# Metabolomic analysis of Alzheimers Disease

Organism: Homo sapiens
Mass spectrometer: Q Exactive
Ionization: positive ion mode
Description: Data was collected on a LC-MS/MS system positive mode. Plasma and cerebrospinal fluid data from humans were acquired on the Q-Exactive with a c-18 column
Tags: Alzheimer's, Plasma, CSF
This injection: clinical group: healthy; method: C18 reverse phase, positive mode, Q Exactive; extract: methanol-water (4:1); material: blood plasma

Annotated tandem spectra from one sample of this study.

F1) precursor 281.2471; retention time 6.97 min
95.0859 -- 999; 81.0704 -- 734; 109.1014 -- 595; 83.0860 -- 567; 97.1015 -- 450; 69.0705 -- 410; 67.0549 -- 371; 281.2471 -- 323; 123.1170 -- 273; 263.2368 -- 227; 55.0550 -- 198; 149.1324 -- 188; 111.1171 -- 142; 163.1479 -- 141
Composition C18H33O2+; not identified further. (p = 1.00).
Annotated peaks: 55.0550 C4H7+; 67.0549 C5H7+; 69.0705 C5H9+; 81.0704 C6H9+; 83.0860 C6H11+ (loss of C12H22O2); 95.0859 C7H11+ (loss of C11H22O2); 97.1015 C7H13+ (loss of C11H20O2); 109.1014 C8H13+ (loss of C10H20O2); 111.1171 C8H15+ (loss of C10H18O2); 123.1170 C9H15+ (loss of C9H18O2); 149.1324 C11H17+ (loss of C7H16O2); 163.1479 C12H19+ (loss of C6H14O2); 263.2368 C18H31O+ (loss of H2O); 281.2471 C18H33O2+ precursor

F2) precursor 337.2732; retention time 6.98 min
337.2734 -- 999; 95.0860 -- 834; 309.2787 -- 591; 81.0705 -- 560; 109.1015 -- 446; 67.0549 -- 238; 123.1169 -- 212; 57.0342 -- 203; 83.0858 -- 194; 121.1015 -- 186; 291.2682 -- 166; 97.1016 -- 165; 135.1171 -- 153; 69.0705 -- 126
Composition C21H37O3+; not identified further. (p = 1.00).
Annotated peaks: 57.0342 C3H5O+; 67.0549 C5H7+; 69.0705 C5H9+; 81.0705 C6H9+; 83.0858 C6H11+; 95.0860 C7H11+; 97.1016 C7H13+; 109.1015 C8H13+; 121.1015 C9H13+; 123.1169 C9H15+; 135.1171 C10H15+; 291.2682 C20H35O+ (loss of CH2O2); 309.2787 C20H37O2+ (loss of CO); 337.2734 C21H37O3+ precursor

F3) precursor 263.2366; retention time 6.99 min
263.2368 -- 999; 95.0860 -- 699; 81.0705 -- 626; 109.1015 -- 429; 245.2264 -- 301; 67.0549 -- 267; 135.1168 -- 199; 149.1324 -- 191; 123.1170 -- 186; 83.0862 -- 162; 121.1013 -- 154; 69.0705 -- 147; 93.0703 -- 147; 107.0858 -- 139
Composition C18H31O+; not identified further. Likely class: Fatty Acyls. (p = 1.00).
Annotated peaks: 67.0549 C5H7+ (loss of C13H24O); 69.0705 C5H9+ (loss of C13H22O); 81.0705 C6H9+ (loss of C12H22O); 83.0862 C6H11+ (loss of C12H20O); 93.0703 C7H9+ (loss of C11H22O); 95.0860 C7H11+ (loss of C11H20O); 107.0858 C8H11+ (loss of C10H20O); 109.1015 C8H13+ (loss of C10H18O); 121.1013 C9H13+ (loss of C9H18O); 123.1170 C9H15+ (loss of C9H16O); 135.1168 C10H15+ (loss of C8H16O); 149.1324 C11H17+ (loss of C7H14O); 245.2264 C18H29+ (loss of H2O); 263.2368 C18H31O+ precursor

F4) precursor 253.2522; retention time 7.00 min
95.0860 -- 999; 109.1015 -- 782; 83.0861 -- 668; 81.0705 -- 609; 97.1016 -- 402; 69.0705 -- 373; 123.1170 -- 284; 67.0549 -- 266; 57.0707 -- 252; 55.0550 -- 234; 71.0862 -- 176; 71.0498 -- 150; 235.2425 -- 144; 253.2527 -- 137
Composition C17H33O+; not identified further. (p = 1.00).
Annotated peaks: 55.0550 C4H7+ (loss of C13H26O); 57.0707 C4H9+ (loss of C13H24O); 67.0549 C5H7+ (loss of C12H26O); 69.0705 C5H9+ (loss of C12H24O); 71.0498 C4H7O+ (loss of C13H26); 71.0862 C5H11+ (loss of C12H22O); 81.0705 C6H9+ (loss of C11H24O); 83.0861 C6H11+ (loss of C11H22O); 95.0860 C7H11+ (loss of C10H22O); 97.1016 C7H13+ (loss of C10H20O); 109.1015 C8H13+ (loss of C9H20O); 123.1170 C9H15+ (loss of C8H18O); 235.2425 C17H31+ (loss of H2O); 253.2527 C17H33O+ precursor

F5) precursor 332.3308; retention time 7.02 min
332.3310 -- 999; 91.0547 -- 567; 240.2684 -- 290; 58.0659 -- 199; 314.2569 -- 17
[M]+ of C23H42N: Benzyl-dimethyl-tetradecylammonium, CCCCCCCCCCCCCC[N+](C)(C)Cc1ccccc1, or an isomer much like it. Likely class: Benzene and substituted derivatives. (p = 0.96).
Candidates for C23H42N [M]+, with the chance of each: Benzyl-dimethyl-tetradecylammonium, CCCCCCCCCCCCCC[N+](C)(C)Cc1ccccc1 96%; none of these 4%
Annotated peaks: 58.0659 C3H8N+; 91.0547 C7H7+; 240.2684 C16H34N+ (loss of C7H8); 332.3310 C23H42N+ precursor

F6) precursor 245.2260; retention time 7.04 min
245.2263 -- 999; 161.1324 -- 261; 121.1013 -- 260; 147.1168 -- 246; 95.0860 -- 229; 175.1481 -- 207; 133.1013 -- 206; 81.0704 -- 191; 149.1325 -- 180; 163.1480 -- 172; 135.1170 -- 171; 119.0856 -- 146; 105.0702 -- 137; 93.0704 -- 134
Composition C18H29+; not identified further. (p = 1.00).
Annotated peaks: 81.0704 C6H9+ (loss of C12H20); 93.0704 C7H9+ (loss of C11H20); 95.0860 C7H11+ (loss of C11H18); 105.0702 C8H9+ (loss of C10H20); 119.0856 C9H11+ (loss of C9H18); 121.1013 C9H13+ (loss of C9H16); 133.1013 C10H13+ (loss of C8H16); 135.1170 C10H15+ (loss of C8H14); 147.1168 C11H15+ (loss of C7H14); 149.1325 C11H17+ (loss of C7H12); 161.1324 C12H17+ (loss of C6H12); 163.1480 C12H19+ (loss of C6H10); 175.1481 C13H19+ (loss of C5H10); 245.2263 C18H29+ precursor

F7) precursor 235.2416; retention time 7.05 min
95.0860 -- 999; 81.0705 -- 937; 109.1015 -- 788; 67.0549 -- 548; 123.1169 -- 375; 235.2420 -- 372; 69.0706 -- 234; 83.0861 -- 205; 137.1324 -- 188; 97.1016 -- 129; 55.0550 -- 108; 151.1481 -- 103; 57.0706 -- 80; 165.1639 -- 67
Composition C17H31+; not identified further. (p = 1.00).
Candidates, with the chance of each: heptadeca-8,10-dien-7-ol, CCCCCCC=CC=CC(O)CCCCCC as [M+H-H2O]+ 14%; heptadeca-9,11-dien-8-ol, CCCCCC=CC=CC(O)CCCCCCC as [M+H-H2O]+ 14%; heptadeca-7,9-dien-6-ol, CCCCCCCC=CC=CC(O)CCCCC as [M+H-H2O]+ 13%; 3Z,6Z,9Z-Heptadecatriene, CCC=CCC=CCC=CCCCCCCC as [M+H]+ 8%; none of these 51%
Annotated peaks: 55.0550 C4H7+ (loss of C13H24); 57.0706 C4H9+ (loss of C13H22); 67.0549 C5H7+ (loss of C12H24); 69.0706 C5H9+ (loss of C12H22); 81.0705 C6H9+ (loss of C11H22); 83.0861 C6H11+ (loss of C11H20); 95.0860 C7H11+ (loss of C10H20); 97.1016 C7H13+ (loss of C10H18); 109.1015 C8H13+ (loss of C9H18); 123.1169 C9H15+ (loss of C8H16); 137.1324 C10H17+ (loss of C7H14); 151.1481 C11H19+ (loss of C6H12); 165.1639 C12H21+ (loss of C5H10); 235.2420 C17H31+ precursor

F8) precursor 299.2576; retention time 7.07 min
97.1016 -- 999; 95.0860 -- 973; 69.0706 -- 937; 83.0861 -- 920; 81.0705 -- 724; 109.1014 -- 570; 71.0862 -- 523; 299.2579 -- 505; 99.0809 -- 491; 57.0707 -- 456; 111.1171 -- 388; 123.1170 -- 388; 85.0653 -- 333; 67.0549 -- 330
Composition C18H35O3+; not identified further. (p = 1.00).
Annotated peaks: 57.0707 C4H9+; 67.0549 C5H7+; 69.0706 C5H9+; 71.0862 C5H11+; 81.0705 C6H9+; 83.0861 C6H11+; 85.0653 C5H9O+; 95.0860 C7H11+; 97.1016 C7H13+; 99.0809 C6H11O+; 109.1014 C8H13+ (loss of C10H22O3); 111.1171 C8H15+ (loss of C10H20O3); 123.1170 C9H15+ (loss of C9H20O3); 299.2579 C18H35O3+ precursor

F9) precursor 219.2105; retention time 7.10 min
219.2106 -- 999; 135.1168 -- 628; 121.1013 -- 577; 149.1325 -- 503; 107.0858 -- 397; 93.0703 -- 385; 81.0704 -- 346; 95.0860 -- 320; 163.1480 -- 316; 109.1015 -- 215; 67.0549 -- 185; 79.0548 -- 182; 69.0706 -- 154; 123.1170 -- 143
Composition C16H27+; not identified further. (p = 1.00).
Annotated peaks: 67.0549 C5H7+ (loss of C11H20); 69.0706 C5H9+ (loss of C11H18); 79.0548 C6H7+ (loss of C10H20); 81.0704 C6H9+ (loss of C10H18); 93.0703 C7H9+ (loss of C9H18); 95.0860 C7H11+ (loss of C9H16); 107.0858 C8H11+ (loss of C8H16); 109.1015 C8H13+ (loss of C8H14); 121.1013 C9H13+ (loss of C7H14); 123.1170 C9H15+ (loss of C7H12); 135.1168 C10H15+ (loss of C6H12); 149.1325 C11H17+ (loss of C5H10); 163.1480 C12H19+ (loss of C4H8); 219.2106 C16H27+ precursor

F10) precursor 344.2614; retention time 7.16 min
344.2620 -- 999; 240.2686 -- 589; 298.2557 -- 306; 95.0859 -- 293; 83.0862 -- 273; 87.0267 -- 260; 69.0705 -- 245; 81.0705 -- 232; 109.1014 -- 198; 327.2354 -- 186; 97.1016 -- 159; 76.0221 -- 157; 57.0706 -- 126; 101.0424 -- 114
Ion C19H38NO2S+, likely [M+H]+ of C19H37NO2S; structure open. Likely class: Carboxylic acids and derivatives. (p = 0.97).
Candidates for C19H37NO2S [M+H]+, with the chance of each: CCCCCCCCCCCCCCCC1NC(C(=O)O)CS1 (in silico) 21%; none of these 79%
Annotated peaks: 57.0706 C4H9+; 69.0705 C5H9+; 76.0221 C2H6NS+; 81.0705 C6H9+; 83.0862 C6H11+; 87.0267 C4H7S+; 95.0859 C7H11+; 97.1016 C7H13+; 101.0424 C5H9S+; 109.1014 C8H13+; 240.2686 C16H34N+ (loss of C3H4O2S); 327.2354 C19H35O2S+ (loss of NH3); 344.2620 C19H38NO2S+ precursor

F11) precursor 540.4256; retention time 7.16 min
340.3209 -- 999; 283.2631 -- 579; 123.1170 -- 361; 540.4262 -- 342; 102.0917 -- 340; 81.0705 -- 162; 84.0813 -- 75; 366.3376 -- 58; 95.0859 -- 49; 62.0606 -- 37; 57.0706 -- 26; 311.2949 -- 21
Composition C31H58NO6+; not identified further. Likely class: Fatty Acyls. (p = 0.99).
Annotated peaks: 81.0705 C6H9+; 84.0813 C5H10N+; 95.0859 C7H11+; 102.0917 C5H12NO+; 123.1170 C9H15+; 283.2631 C18H35O2+; 340.3209 C21H42NO2+; 366.3376 C23H44NO2+ (loss of C8H14O4); 540.4262 C31H58NO6+ precursor

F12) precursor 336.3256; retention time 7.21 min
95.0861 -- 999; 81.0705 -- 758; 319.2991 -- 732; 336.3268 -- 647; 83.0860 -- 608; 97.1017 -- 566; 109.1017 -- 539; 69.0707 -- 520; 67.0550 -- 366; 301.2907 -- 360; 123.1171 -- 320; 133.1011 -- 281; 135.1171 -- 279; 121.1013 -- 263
Ion C22H42NO+, likely [M+H]+ of C22H41NO; structure open. (p = 0.93).
Annotated peaks: 67.0550 C5H7+; 69.0707 C5H9+; 81.0705 C6H9+; 83.0860 C6H11+; 95.0861 C7H11+; 97.1017 C7H13+; 109.1017 C8H13+; 121.1013 C9H13+; 123.1171 C9H15+; 133.1011 C10H13+; 135.1171 C10H15+; 336.3268 C22H42NO+ precursor

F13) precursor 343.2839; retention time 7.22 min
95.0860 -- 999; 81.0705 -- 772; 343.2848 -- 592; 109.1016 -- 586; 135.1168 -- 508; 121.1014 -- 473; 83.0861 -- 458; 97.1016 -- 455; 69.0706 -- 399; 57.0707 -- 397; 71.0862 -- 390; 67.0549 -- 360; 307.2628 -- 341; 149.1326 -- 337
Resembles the [M+H]+ spectrum of 16-hydroxypalmitic acid (O=C(O)CCCCCCCCCCCCCCCO, m/z 273.2424); the precursor differs by +C4H6O. Ion C20H39O4+, neutral C20H38O4. Treat the relationship as a lead only.
Annotated peaks: 57.0707 C4H9+; 67.0549 C5H7+; 69.0706 C5H9+; 71.0862 C5H11+; 81.0705 C6H9+; 83.0861 C6H11+; 95.0860 C7H11+; 97.1016 C7H13+; 109.1016 C8H13+; 121.1014 C9H13+; 135.1168 C10H15+; 149.1326 C11H17+ (loss of C9H22O4); 343.2848 C20H39O4+ precursor

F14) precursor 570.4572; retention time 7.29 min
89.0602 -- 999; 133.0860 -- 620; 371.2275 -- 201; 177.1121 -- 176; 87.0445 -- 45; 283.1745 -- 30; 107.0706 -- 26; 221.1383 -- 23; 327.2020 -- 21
Ion C29H64NO9+, likely [M+NH4]+ of C29H60O9; structure open. Likely class: Organooxygen compounds. (p = 0.96).
Candidates for C29H60O9 [M+NH4]+, with the chance of each: CCCCCCCCCCCC(C)OCCOCCOCCOCCOCCOCCOCCOCCO 26%; CCCCCCCCCCCCCOCCOCCOCCOCCOCCOCCOCCOCCO 14%; CCCCCCCCCCC(CC)OCCOCCOCCOCCOCCOCCOCCOCCO (in silico) 4%; CCCCCCC(CCCCCC)OCCOCCOCCOCCOCCOCCOCCOCCO (in silico) 3%; none of these 53%
Annotated peaks: 87.0445 C4H7O2+; 89.0602 C4H9O2+; 133.0860 C6H13O3+; 177.1121 C8H17O4+; 371.2275 C16H35O9+ (loss of C13H29N)

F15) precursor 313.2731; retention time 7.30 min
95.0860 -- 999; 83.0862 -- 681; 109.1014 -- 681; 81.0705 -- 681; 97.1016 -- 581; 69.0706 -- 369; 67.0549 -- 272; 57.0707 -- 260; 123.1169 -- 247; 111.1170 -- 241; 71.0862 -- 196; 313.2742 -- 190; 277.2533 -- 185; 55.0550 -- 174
Ion C19H37O3+, likely [M+H]+ of C19H36O3; structure open. Likely class: Fatty Acyls. (p = 0.81).
Annotated peaks: 55.0550 C4H7+; 57.0707 C4H9+; 67.0549 C5H7+; 69.0706 C5H9+; 71.0862 C5H11+; 81.0705 C6H9+; 83.0862 C6H11+; 95.0860 C7H11+; 97.1016 C7H13+; 109.1014 C8H13+; 111.1170 C8H15+; 123.1169 C9H15+ (loss of C10H22O3); 277.2533 C19H33O+ (loss of 2 H2O); 313.2742 C19H37O3+ precursor

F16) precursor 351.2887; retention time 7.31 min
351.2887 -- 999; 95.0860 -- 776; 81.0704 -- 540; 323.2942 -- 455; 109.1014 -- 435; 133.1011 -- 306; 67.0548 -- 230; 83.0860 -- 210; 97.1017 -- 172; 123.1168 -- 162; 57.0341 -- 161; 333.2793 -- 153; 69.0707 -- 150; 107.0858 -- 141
Composition C22H39O3+; not identified further. (p = 0.99).
Annotated peaks: 57.0341 C3H5O+; 67.0548 C5H7+; 69.0707 C5H9+; 81.0704 C6H9+; 83.0860 C6H11+; 95.0860 C7H11+; 97.1017 C7H13+; 107.0858 C8H11+; 109.1014 C8H13+; 123.1168 C9H15+; 133.1011 C10H13+; 333.2793 C22H37O2+ (loss of H2O); 351.2887 C22H39O3+ precursor

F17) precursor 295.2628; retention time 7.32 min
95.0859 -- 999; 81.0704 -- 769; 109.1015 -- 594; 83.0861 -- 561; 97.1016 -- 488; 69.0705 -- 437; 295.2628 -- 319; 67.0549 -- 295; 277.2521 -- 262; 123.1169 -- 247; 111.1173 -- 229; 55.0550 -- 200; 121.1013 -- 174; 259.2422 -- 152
Composition C19H35O2+; not identified further. Likely class: Fatty Acyls. (p = 1.00).
Annotated peaks: 55.0550 C4H7+; 67.0549 C5H7+; 69.0705 C5H9+; 81.0704 C6H9+; 83.0861 C6H11+; 95.0859 C7H11+; 97.1016 C7H13+ (loss of C12H22O2); 109.1015 C8H13+ (loss of C11H22O2); 111.1173 C8H15+ (loss of C11H20O2); 121.1013 C9H13+ (loss of C10H22O2); 123.1169 C9H15+ (loss of C10H20O2); 259.2422 C19H31+ (loss of 2 H2O); 295.2628 C19H35O2+ precursor

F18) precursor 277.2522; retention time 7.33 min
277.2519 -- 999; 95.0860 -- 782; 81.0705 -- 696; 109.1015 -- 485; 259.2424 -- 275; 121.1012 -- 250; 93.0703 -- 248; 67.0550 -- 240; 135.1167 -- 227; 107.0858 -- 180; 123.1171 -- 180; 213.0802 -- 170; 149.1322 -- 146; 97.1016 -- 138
Composition C19H33O+; not identified further. (p = 1.00).
Annotated peaks: 67.0550 C5H7+; 81.0705 C6H9+ (loss of C13H24O); 93.0703 C7H9+ (loss of C12H24O); 95.0860 C7H11+ (loss of C12H22O); 97.1016 C7H13+ (loss of C12H20O); 107.0858 C8H11+ (loss of C11H22O); 109.1015 C8H13+ (loss of C11H20O); 121.1012 C9H13+ (loss of C10H20O); 123.1171 C9H15+ (loss of C10H18O); 135.1167 C10H15+ (loss of C9H18O); 149.1322 C11H17+ (loss of C8H16O); 259.2424 C19H31+ (loss of H2O); 277.2519 C19H33O+ precursor

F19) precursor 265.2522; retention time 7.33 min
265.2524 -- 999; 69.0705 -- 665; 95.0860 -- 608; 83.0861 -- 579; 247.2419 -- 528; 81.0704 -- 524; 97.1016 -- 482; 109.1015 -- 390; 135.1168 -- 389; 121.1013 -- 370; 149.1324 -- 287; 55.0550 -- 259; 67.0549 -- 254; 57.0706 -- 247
Ion C18H33O+, likely [M+H-H2O]+ of C18H34O2; structure open. Likely class: Fatty Acyls. (p = 0.93).
Annotated peaks: 55.0550 C4H7+; 57.0706 C4H9+; 67.0549 C5H7+ (loss of C13H26O); 69.0705 C5H9+ (loss of C13H24O); 81.0704 C6H9+ (loss of C12H24O); 83.0861 C6H11+ (loss of C12H22O); 95.0860 C7H11+ (loss of C11H22O); 97.1016 C7H13+ (loss of C11H20O); 109.1015 C8H13+ (loss of C10H20O); 121.1013 C9H13+ (loss of C9H20O); 135.1168 C10H15+ (loss of C8H18O); 149.1324 C11H17+ (loss of C7H16O); 247.2419 C18H31+ (loss of H2O); 265.2524 C18H33O+ precursor

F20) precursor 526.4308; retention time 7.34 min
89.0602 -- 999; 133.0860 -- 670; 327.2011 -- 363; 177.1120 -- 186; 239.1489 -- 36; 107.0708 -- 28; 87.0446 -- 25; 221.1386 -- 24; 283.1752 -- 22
Ion C27H60NO8+, likely [M+NH4]+ of C27H56O8; structure open. Likely class: Organooxygen compounds. (p = 0.99).
Candidates for C27H56O8 [M+NH4]+, with the chance of each: CCCCCCCCCCCCCOCCOCCOCCOCCOCCOCCOCCO 19%; CCCCCCCCCCCC(C)OCCOCCOCCOCCOCCOCCOCCO (in silico) 10%; none of these 71%

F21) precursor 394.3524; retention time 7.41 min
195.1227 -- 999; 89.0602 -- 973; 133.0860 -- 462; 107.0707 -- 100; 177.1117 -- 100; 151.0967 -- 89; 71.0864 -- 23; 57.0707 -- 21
Ion C21H48NO5+, likely [M+NH4]+ of C21H44O5; structure open. Likely class: Organooxygen compounds. (p = 0.98).
Candidates for C21H44O5 [M+NH4]+, with the chance of each: 2-[2-[2-(2-tridecoxyethoxy)ethoxy]ethoxy]ethanol, CCCCCCCCCCCCCOCCOCCOCCOCCO 13%; 2-[2-[2-(2-tridecan-7-yloxyethoxy)ethoxy]ethoxy]ethanol, CCCCCCC(CCCCCC)OCCOCCOCCOCCO 6%; CCCCCCCCCCCC(C)OCCOCCOCCOCCO (in silico) 4%; none of these 77%
Annotated peaks: 107.0707 C4H11O3+; 151.0967 C6H15O4+; 195.1227 C8H19O5+ (loss of C13H29N)

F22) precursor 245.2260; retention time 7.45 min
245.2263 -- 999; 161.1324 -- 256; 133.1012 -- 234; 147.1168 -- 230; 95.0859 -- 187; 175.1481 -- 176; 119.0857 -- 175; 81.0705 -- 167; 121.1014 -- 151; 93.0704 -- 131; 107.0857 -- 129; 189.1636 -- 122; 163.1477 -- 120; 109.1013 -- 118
Composition C18H29+; not identified further. (p = 1.00).
Annotated peaks: 81.0705 C6H9+ (loss of C12H20); 93.0704 C7H9+ (loss of C11H20); 95.0859 C7H11+ (loss of C11H18); 107.0857 C8H11+ (loss of C10H18); 109.1013 C8H13+ (loss of C10H16); 119.0857 C9H11+ (loss of C9H18); 121.1014 C9H13+ (loss of C9H16); 133.1012 C10H13+ (loss of C8H16); 147.1168 C11H15+ (loss of C7H14); 161.1324 C12H17+ (loss of C6H12); 163.1477 C12H19+ (loss of C6H10); 175.1481 C13H19+ (loss of C5H10); 189.1636 C14H21+ (loss of C4H8); 245.2263 C18H29+ precursor

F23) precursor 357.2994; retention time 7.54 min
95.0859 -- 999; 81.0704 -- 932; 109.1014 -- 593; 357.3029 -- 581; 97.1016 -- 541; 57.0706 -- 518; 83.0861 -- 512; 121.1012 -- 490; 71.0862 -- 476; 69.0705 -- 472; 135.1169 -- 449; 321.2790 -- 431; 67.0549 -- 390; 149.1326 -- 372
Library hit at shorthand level: MG 18:1 | C21H40O4 | [M+H]+. Class: monoacylglycerol.
Annotated peaks: 57.0706 C4H9+; 67.0549 C5H7+; 69.0705 C5H9+; 71.0862 C5H11+; 81.0704 C6H9+; 83.0861 C6H11+; 95.0859 C7H11+; 97.1016 C7H13+; 109.1014 C8H13+; 121.1012 C9H13+; 135.1169 C10H15+; 149.1326 C11H17+; 357.3029 C21H41O4+ precursor

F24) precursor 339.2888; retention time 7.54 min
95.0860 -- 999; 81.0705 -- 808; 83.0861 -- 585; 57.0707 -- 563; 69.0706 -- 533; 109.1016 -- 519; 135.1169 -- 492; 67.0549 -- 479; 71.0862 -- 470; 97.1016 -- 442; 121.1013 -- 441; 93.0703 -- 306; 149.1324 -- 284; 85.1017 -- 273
Ion C21H39O3+, likely [M+H-H2O]+ of C21H40O4; structure open. Likely class: Glycerolipids. (p = 0.95).
Annotated peaks: 57.0707 C4H9+; 67.0549 C5H7+; 69.0706 C5H9+; 71.0862 C5H11+; 81.0705 C6H9+; 83.0861 C6H11+; 85.1017 C6H13+; 93.0703 C7H9+; 95.0860 C7H11+; 97.1016 C7H13+; 109.1016 C8H13+; 121.1013 C9H13+; 135.1169 C10H15+; 149.1324 C11H17+ (loss of C10H22O3)

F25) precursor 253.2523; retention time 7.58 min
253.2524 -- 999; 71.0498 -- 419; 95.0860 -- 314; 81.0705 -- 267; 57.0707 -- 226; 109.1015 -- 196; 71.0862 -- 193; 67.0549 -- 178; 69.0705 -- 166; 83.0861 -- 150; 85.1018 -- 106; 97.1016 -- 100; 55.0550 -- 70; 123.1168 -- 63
Composition C17H33O+; not identified further. (p = 1.00).
Annotated peaks: 55.0550 C4H7+ (loss of C13H26O); 57.0707 C4H9+ (loss of C13H24O); 67.0549 C5H7+ (loss of C12H26O); 69.0705 C5H9+ (loss of C12H24O); 71.0498 C4H7O+ (loss of C13H26); 71.0862 C5H11+ (loss of C12H22O); 81.0705 C6H9+ (loss of C11H24O); 83.0861 C6H11+ (loss of C11H22O); 85.1018 C6H13+ (loss of C11H20O); 95.0860 C7H11+ (loss of C10H22O); 97.1016 C7H13+ (loss of C10H20O); 109.1015 C8H13+ (loss of C9H20O); 123.1168 C9H15+ (loss of C8H18O); 253.2524 C17H33O+ precursor

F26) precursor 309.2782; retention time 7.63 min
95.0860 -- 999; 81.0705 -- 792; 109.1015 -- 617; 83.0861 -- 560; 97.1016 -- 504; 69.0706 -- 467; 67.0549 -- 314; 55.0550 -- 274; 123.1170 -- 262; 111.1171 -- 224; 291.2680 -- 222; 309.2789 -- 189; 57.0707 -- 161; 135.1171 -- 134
Composition C20H37O2+; not identified further. Likely class: Fatty Acyls. (p = 1.00).
Annotated peaks: 55.0550 C4H7+; 57.0707 C4H9+; 67.0549 C5H7+; 69.0706 C5H9+; 81.0705 C6H9+; 83.0861 C6H11+; 95.0860 C7H11+; 97.1016 C7H13+; 109.1015 C8H13+; 111.1171 C8H15+ (loss of C12H22O2); 123.1170 C9H15+ (loss of C11H22O2); 135.1171 C10H15+ (loss of C10H22O2); 291.2680 C20H35O+ (loss of H2O); 309.2789 C20H37O2+ precursor

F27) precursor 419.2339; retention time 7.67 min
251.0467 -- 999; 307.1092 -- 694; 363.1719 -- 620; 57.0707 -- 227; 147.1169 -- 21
Composition C24H36O4P+; not identified further. Likely class: Organic phosphoric acids and derivatives. Possibly formed in the source. (p = 0.99).
Annotated peaks: 57.0707 C4H9+; 251.0467 C12H12O4P+ (loss of C12H24); 307.1092 C16H20O4P+ (loss of C8H16); 363.1719 C20H28O4P+ (loss of C4H8)

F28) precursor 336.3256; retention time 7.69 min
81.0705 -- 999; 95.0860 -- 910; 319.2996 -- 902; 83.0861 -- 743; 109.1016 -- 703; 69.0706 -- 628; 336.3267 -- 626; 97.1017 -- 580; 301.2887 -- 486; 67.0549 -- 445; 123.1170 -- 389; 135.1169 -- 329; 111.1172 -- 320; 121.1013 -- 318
Composition C22H42NO+; not identified further. (p = 0.99).
Annotated peaks: 67.0549 C5H7+; 69.0706 C5H9+; 81.0705 C6H9+; 83.0861 C6H11+; 95.0860 C7H11+; 97.1017 C7H13+; 109.1016 C8H13+; 111.1172 C8H15+; 121.1013 C9H13+; 123.1170 C9H15+; 135.1169 C10H15+; 301.2887 C22H37+ (loss of H2O + NH3); 319.2996 C22H39O+ (loss of NH3); 336.3267 C22H42NO+ precursor

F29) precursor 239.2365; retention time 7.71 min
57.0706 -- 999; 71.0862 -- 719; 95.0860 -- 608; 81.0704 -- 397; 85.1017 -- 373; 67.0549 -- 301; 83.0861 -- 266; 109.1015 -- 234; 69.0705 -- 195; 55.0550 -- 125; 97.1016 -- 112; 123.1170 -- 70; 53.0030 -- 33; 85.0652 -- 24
Composition C16H31O+; not identified further. Likely class: Fatty Acyls. (p = 1.00).
Annotated peaks: 55.0550 C4H7+ (loss of C12H24O); 57.0706 C4H9+ (loss of C12H22O); 67.0549 C5H7+ (loss of C11H24O); 69.0705 C5H9+ (loss of C11H22O); 71.0862 C5H11+ (loss of C11H20O); 81.0704 C6H9+ (loss of C10H22O); 83.0861 C6H11+ (loss of C10H20O); 85.1017 C6H13+ (loss of C10H18O); 95.0860 C7H11+ (loss of C9H20O); 97.1016 C7H13+ (loss of C9H18O); 109.1015 C8H13+ (loss of C8H18O); 123.1170 C9H15+ (loss of C7H16O)

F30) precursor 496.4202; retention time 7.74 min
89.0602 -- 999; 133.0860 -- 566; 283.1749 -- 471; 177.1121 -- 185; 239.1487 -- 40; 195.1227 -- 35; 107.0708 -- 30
Ion C26H58NO7+, likely [M+NH4]+ of C26H54O7; structure open. Likely class: Organooxygen compounds. (p = 0.92).
Candidates for C26H54O7 [M+NH4]+, with the chance of each: 3,6,9,12,15,18-Hexaoxadotriacontan-1-ol, CCCCCCCCCCCCCCOCCOCCOCCOCCOCCOCCO 30%; CCCCCCCCCCCCC(C)OCCOCCOCCOCCOCCOCCO (in silico) 7%; none of these 63%
Annotated peaks: 283.1749 C12H27O7+
